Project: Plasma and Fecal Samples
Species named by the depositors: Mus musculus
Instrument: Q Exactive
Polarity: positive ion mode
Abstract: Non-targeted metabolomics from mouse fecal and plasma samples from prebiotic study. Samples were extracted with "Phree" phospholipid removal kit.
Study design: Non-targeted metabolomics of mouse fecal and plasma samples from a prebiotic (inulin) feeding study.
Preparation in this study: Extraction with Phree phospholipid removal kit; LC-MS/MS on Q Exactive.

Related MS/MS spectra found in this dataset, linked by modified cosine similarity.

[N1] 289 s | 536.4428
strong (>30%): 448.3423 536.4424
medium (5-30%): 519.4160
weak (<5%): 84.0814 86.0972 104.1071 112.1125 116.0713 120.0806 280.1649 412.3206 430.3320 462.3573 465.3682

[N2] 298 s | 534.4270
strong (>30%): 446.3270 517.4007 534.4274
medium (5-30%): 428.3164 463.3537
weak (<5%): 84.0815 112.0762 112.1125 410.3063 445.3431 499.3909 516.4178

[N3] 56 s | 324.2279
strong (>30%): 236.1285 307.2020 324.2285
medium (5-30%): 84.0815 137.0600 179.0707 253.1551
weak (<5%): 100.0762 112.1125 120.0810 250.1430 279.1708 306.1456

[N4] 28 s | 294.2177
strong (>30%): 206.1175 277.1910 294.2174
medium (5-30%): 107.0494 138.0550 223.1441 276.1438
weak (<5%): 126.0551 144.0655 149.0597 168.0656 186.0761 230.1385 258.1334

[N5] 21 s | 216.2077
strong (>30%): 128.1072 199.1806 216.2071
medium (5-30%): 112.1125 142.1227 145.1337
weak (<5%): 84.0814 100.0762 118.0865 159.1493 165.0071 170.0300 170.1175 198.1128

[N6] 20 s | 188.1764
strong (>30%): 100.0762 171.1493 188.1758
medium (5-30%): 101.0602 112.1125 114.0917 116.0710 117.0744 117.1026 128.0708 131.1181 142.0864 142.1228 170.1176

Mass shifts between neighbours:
N5 vs N6: delta m/z 28.0313, +C2H4
N3 vs N5: delta m/z 108.0202, +C6H4O2
N4 vs N5: delta m/z 78.0100, +C5H2O
N2 vs N5: delta m/z 318.2193, +C20H30O3
N1 vs N3: delta m/z 212.2149, +C14H28O

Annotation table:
N6: C9H21N3O, [M+H]+: N1-Acetylspermidine or an isomer (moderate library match). CC(=O)NCCCNCCCCN
N5: C11H26N3O+; most likely C11H25N3O as [M+H]+. No structure assigned. Class: Carboximidic acids and derivatives.
N3: C17H30N3O3+; most likely C17H29N3O3 as [M+H]+. No structure assigned.
N4: Ion formula probably C16H28N3O2+. Confidence 0.64.
N2: Ion formula C31H56N3O4+; adduct and structure open. Confidence 0.99.
N1: C31H58N3O4+; most likely C31H57N3O4 as [M+H]+. No structure assigned. Confidence 0.98.
